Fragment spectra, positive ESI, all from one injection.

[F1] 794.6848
252.2684 = 1 <C17H34N+> | 264.2677 = 15 <C18H34N+> | 282.2781 = 2 <C18H36NO+> | 368.3865 = 1 <C24H50NO+> | 444.3318 = 1 <C24H46NO6+> | 602.6233 = 2 <C41H80NO+> | 614.6223 = 12 <C42H80NO+> | 616.6375 = 4 <C42H82NO+> | 632.6326 = 5 <C42H82NO2+> | 792.1516 = 1 | 794.6842 = 100 <C48H92NO7+ precursor>
Which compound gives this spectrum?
Ion C48H92NO7+, likely [M+H-H2O]+ of C48H93NO8; structure open. Class: Sphingolipids. Confidence 0.99. Eluted at 8.3 min.

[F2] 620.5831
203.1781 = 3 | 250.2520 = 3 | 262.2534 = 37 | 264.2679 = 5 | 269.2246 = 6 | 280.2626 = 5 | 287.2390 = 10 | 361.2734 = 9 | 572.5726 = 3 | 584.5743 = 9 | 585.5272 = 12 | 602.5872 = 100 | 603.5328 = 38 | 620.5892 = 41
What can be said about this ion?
No annotation. Eluted at 8.0 min.

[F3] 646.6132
252.2668 = 2 | 262.2522 = 16 <C18H32N+> | 264.2681 = 30 <C18H34N+> | 280.2632 = 2 | 282.2789 = 5 <C18H36NO+> | 387.2901 = 3 | 598.5916 = 3 | 610.5912 = 14 <C42H76NO+ (loss of 2 H2O)> | 611.5419 = 3 | 628.6023 = 100 <C42H78NO2+ (loss of H2O)> | 629.5502 = 8 | 646.6124 = 29 <C42H80NO3+ precursor>
Best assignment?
Ion C42H80NO3+, likely [M+H]+ of C42H79NO3; structure open. Class: Sphingolipids. Confidence 0.99. Eluted at 8.1 min.

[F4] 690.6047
121.0991 = 2 | 184.0711 = 3 | 203.1799 = 2 | 217.1948 = 2 | 264.2682 = 3 <C18H34N+> | 267.2604 = 1 | 297.2536 = 4 | 301.1341 = 1 | 315.2656 = 11 <C22H35O+> | 341.3037 = 32 <C21H41O3+> | 369.3623 = 2 | 389.3044 = 22 <C25H41O3+> | 413.2628 = 14 | 575.5007 = 26 <C37H67O4+> | 604.5848 = 3 | 604.6080 = 4 | 622.5975 = 6 | 630.6144 = 2 | 655.5677 = 32 <C43H75O4+ (loss of H2O + NH3)> | 672.6222 = 4 | 673.5692 = 47 | 690.5970 = 100 <C43H80NO5+ precursor>
Best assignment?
Lipid: DG 18:0_22:4 (C43H76O5, [M+NH4]+). Double-bond positions are not determined. Eluted at 8.4 min.

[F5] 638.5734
265.2516 = 2 | 313.2721 = 7 <C19H37O3+> | 339.2883 = 100 <C21H39O3+> | 365.3026 = 6 <C23H41O3+> | 523.4686 = 3 | 603.5337 = 92 <C39H71O4+ (loss of H2O + NH3)> | 621.5440 = 12 <C39H73O5+ (loss of NH3)> | 638.5707 = 42 <C39H76NO5+ precursor>
Identity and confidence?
Level 3: DG 18:1_18:1 | C39H72O5 | [M+NH4]+. Eluted at 8.0 min.

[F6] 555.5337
71.0865 = 2 | 239.2372 = 2 | 257.2470 = 2 | 285.2412 = 4 <C17H33O3+> | 313.2718 = 83 <C19H37O3+> | 537.5231 = 100 <C35H69O3+ (loss of H2O)> | 538.5209 = 4 | 555.5298 = 41 <C35H71O4+ precursor>
What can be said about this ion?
Ion formula C35H71O4+; adduct and structure open. Class: Glycerolipids. Confidence 1.00. Eluted at 8.4 min.

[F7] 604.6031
252.2675 = 5 <C17H34N+> | 264.2676 = 49 <C18H34N+> | 282.2778 = 8 <C18H36NO+> | 340.3574 = 2 | 574.5894 = 2 <C39H76NO+ (loss of CH2O)> | 586.5903 = 11 <C40H76NO+ (loss of H2O)> | 604.5999 = 100 <C40H78NO2+ precursor>
What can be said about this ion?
Ion formula C40H78NO2+; adduct and structure open. Class: Sphingolipids. Confidence 1.00. Eluted at 8.4 min.

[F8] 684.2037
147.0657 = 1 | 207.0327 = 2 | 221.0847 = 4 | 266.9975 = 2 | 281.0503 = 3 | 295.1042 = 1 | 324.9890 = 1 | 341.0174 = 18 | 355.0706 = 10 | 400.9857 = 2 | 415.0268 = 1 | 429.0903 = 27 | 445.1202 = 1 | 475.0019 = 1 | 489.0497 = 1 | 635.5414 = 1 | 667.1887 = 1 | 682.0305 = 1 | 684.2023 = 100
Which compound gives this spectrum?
No annotation. Eluted at 8.1 min.

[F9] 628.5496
109.1049 = 1 | 183.1726 = 1 <C12H23O+> | 262.2519 = 1 | 264.2685 = 1 | 309.2746 = 1 | 341.3076 = 1 | 343.3039 = 1 | 355.2828 = 9 <C21H39O4+> | 383.3145 = 22 <C23H43O4+> | 411.3473 = 26 <C25H47O4+> | 439.3780 = 10 <C27H51O4+> | 467.4096 = 22 <C29H55O4+> | 495.4366 = 5 <C31H59O4+> | 509.4433 = 1 | 509.4743 = 1 | 523.4675 = 2 <C33H63O4+> | 551.5008 = 1 | 593.5436 = 4 | 610.5995 = 1 | 611.4725 = 1 | 611.5385 = 1 | 628.5484 = 100 <C37H74NO6+ precursor>
Annotation?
[M+NH4]+ of TG 34:0, C37H70O6 (rule-based lipid annotation). Eluted at 8.2 min.

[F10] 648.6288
252.2673 = 11 <C17H34N+> | 264.2671 = 47 <C18H34N+> | 282.2784 = 17 <C18H36NO+> | 600.6078 = 8 <C41H78NO+ (loss of CH4O2)> | 612.6069 = 31 <C42H78NO+ (loss of 2 H2O)> | 630.6160 = 100 <C42H80NO2+ (loss of H2O)> | 648.6263 = 27 <C42H82NO3+ precursor>
Identity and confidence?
Lipid: Cer 18:1;O2/24:1 (C42H81NO3, [M+H]+). Eluted at 8.4 min.

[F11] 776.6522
184.0719 = 17 <C5H15NO4P+> | 385.2750 = 1 | 591.5389 = 2 | 591.5717 = 3 | 635.5916 = 1 <C41H79O4+> | 663.4631 = 1 | 716.4733 = 1 | 774.1633 = 1 | 776.6555 = 100 <C44H91NO7P+ precursor>
What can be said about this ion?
Level 3: PC O-36:0 | C44H90NO7P | [M+H]+. Sum composition; the individual chains are not resolved. Eluted at 8.0 min.

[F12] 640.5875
313.2714 = 4 | 339.2887 = 57 <C21H39O3+> | 341.3043 = 56 <C21H41O3+> | 367.3206 = 4 | 605.5493 = 100 <C39H73O4+ (loss of H2O + NH3)> | 623.5604 = 10 <C39H75O5+ (loss of NH3)> | 640.5862 = 35 <C39H78NO5+ precursor>
Identity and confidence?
Level 3: DG 18:0_18:1 | C39H74O5 | [M+NH4]+. Eluted at 8.4 min.

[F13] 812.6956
252.2681 = 3 | 264.2673 = 16 <C18H34N+> | 282.2790 = 5 <C18H36NO+> | 368.3892 = 2 | 602.6238 = 5 <C41H80NO+> | 614.6225 = 23 <C42H80NO+> | 616.6387 = 6 <C42H82NO+> | 632.6325 = 58 <C42H82NO2+> | 650.6443 = 12 <C42H84NO3+> | 794.6850 = 100 <C48H92NO7+ (loss of H2O)> | 812.6963 = 20 <C48H94NO8+ precursor>
Identity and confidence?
Ion C48H94NO8+, likely [M+H]+ of C48H93NO8; structure open. Confidence 1.00. Eluted at 8.3 min.

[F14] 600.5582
299.2580 = 8 <C18H35O3+> | 313.2720 = 30 <C19H37O3+> | 327.2877 = 36 <C20H39O3+> | 341.3092 = 11 | 383.3174 = 2 | 415.2524 = 3 | 565.5159 = 100 <C36H69O4+ (loss of H2O + NH3)> | 583.4303 = 2 | 583.5179 = 6 | 600.5537 = 31 <C36H74NO5+ precursor>
Best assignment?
Fragments are those of a diacylglycerol. Mass fits DG 16:0_17:0, C36H70O5, as [M+NH4]+. Eluted at 8.1 min.

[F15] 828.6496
184.0724 = 37 <C5H15NO4P+> | 197.0799 = 7 <C10H13O4+> | 632.6443 = 4 | 687.6277 = 100 <C45H83O4+> | 793.6094 = 6 <C47H86O7P+ (loss of H2O + NH3)> | 794.6890 = 4 | 811.6194 = 3
Annotation?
Ion formula C47H91NO8P+; adduct and structure open. Class: Glycerophospholipids. Confidence 1.00. Eluted at 8.3 min.

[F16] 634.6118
250.2534 = 10 <C17H32N+> | 252.2680 = 2 | 264.2677 = 26 <C18H34N+> | 282.2785 = 4 | 586.5984 = 2 | 598.5936 = 10 <C41H76NO+ (loss of 2 H2O)> | 616.6004 = 100 <C41H78NO2+ (loss of H2O)> | 617.4193 = 2 | 634.6147 = 34 <C41H80NO3+ precursor>
Which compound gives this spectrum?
Ion C41H80NO3+, likely [M+H]+ of C41H79NO3; structure open. Confidence 0.95. Eluted at 8.2 min.

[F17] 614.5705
313.2737 = 64 <C19H37O3+> | 341.3054 = 64 <C21H41O3+> | 579.5342 = 100 <C37H71O4+ (loss of H2O + NH3)> | 597.5452 = 8 <C37H73O5+ (loss of NH3)> | 614.5720 = 24 <C37H76NO5+ precursor>
Which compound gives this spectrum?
Head-group and chain ions give diacylglycerol: DG 16:0_18:0, C37H72O5, [M+NH4]+. Eluted at 8.3 min.

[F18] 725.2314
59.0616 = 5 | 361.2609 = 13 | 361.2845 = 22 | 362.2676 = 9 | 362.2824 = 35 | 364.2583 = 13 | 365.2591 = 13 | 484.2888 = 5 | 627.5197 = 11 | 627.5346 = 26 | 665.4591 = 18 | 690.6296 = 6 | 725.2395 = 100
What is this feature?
Unassigned. Eluted at 8.1 min.

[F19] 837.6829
654.6155 = 11 | 778.6077 = 22 <C44H86NNaO6P+ (loss of C3H9N)> | 779.6054 = 1 | 835.0049 = 1 | 837.6810 = 100 <C47H95N2NaO6P+ precursor>
What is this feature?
Lipid SM 42:1;O2 (C47H95N2O6P, [M+Na]+); chains and positions are not fixed. Confidence 0.94. Eluted at 8.1 min.

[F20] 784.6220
184.0731 = 1 <C5H15NO4P+> | 264.2678 = 1 <C18H34N+> | 313.2717 = 1 <C19H37O3+> | 339.2881 = 1 <C21H39O3+> | 364.2610 = 4 | 365.3046 = 1 <C23H41O3+> | 390.2771 = 6 | 392.2932 = 5 | 393.3365 = 11 <C25H45O3+> | 395.3522 = 12 <C25H47O3+> | 420.3230 = 1 | 421.3682 = 11 | 446.3367 = 1 <C24H49NO4P+> | 516.3448 = 1 <C27H51NO6P+> | 518.3584 = 1 <C27H53NO6P+> | 544.3787 = 1 | 599.5046 = 2 | 604.6011 = 1 <C40H78NO2+> | 643.6035 = 12 <C43H79O3+> | 766.6481 = 4 | 784.6211 = 100 <C45H87NO7P+ precursor>
Identity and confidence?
Ion formula C45H87NO7P+; adduct and structure open. Class: Glycerophospholipids. Confidence 0.99. Eluted at 8.2 min.

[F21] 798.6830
250.2518 = 2 | 264.2676 = 21 <C18H34N+> | 282.2773 = 2 | 600.6078 = 13 <C41H78NO+> | 602.6199 = 3 | 618.6178 = 49 <C41H80NO2+> | 636.6315 = 6 | 780.6700 = 100 <C47H90NO7+ (loss of H2O)> | 798.6808 = 49 <C47H92NO8+ precursor>
What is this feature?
Ion C47H92NO8+, likely [M+H]+ of C47H91NO8; structure open. Class: Sphingolipids. Confidence 1.00. Eluted at 8.1 min.

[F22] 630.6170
252.2680 = 4 <C17H34N+> | 264.2682 = 41 <C18H34N+> | 282.2794 = 6 <C18H36NO+> | 600.6016 = 2 | 612.6044 = 11 <C42H78NO+ (loss of H2O)> | 630.6170 = 100 <C42H80NO2+ precursor>
Annotation?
Ion formula C42H80NO2+; adduct and structure open. Class: Sphingolipids. Confidence 1.00. Eluted at 8.5 min.

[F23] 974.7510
264.2677 = 10 <C18H34N+> | 614.6174 = 10 | 616.6525 = 1 | 632.6339 = 55 <C42H82NO2+> | 650.6458 = 10 <C42H84NO3+> | 812.7189 = 2 | 835.1761 = 2 | 835.6832 = 4 <C47H95O11+> | 892.6878 = 11 <C52H94NO10+ (loss of C2H10O3)> | 913.6744 = 2 | 914.6595 = 7 | 914.6953 = 4 | 916.7203 = 4 | 956.7405 = 66 <C54H102NO12+ (loss of H2O)> | 974.7499 = 100 <C54H104NO13+ precursor>
Best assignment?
Ion C54H104NO13+, likely [M+H]+ of C54H103NO13; structure open. Class: Sphingolipids. Confidence 0.98. Eluted at 8.1 min.

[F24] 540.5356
256.2628 = 10 <C16H34NO+> | 274.2744 = 1 <C16H36NO2+> | 283.2615 = 1 <C18H35O2+> | 284.2950 = 1 <C18H38NO+> | 311.2944 = 10 <C20H39O2+> | 540.5359 = 100 <C34H70NO3+ precursor>
Which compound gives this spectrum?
Ion formula C34H70NO3+; adduct and structure open. Confidence 0.99. Eluted at 8.0 min.

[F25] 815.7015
86.0976 = 1 | 124.9994 = 3 <C2H6O4P+> | 166.0618 = 1 | 184.0722 = 32 <C5H15NO4P+> | 184.8558 = 2 | 184.9614 = 2 | 185.0659 = 1 | 185.1672 = 2 | 614.6204 = 1 | 738.6125 = 1 | 797.6893 = 11 <C47H94N2O5P+ (loss of H2O)> | 813.0964 = 5 | 815.6980 = 100 <C47H96N2O6P+ precursor>
What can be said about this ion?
sphingomyelin; SM 42:1;O2; C47H95N2O6P; [M+H]+. Only the total of carbons and double bonds is known. Eluted at 8.1 min.

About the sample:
Source: Mus musculus
This injection: material: macrophages; method: QTOF positive mode; genotype: RAGE knockout; treatment: BSA (control)
Title: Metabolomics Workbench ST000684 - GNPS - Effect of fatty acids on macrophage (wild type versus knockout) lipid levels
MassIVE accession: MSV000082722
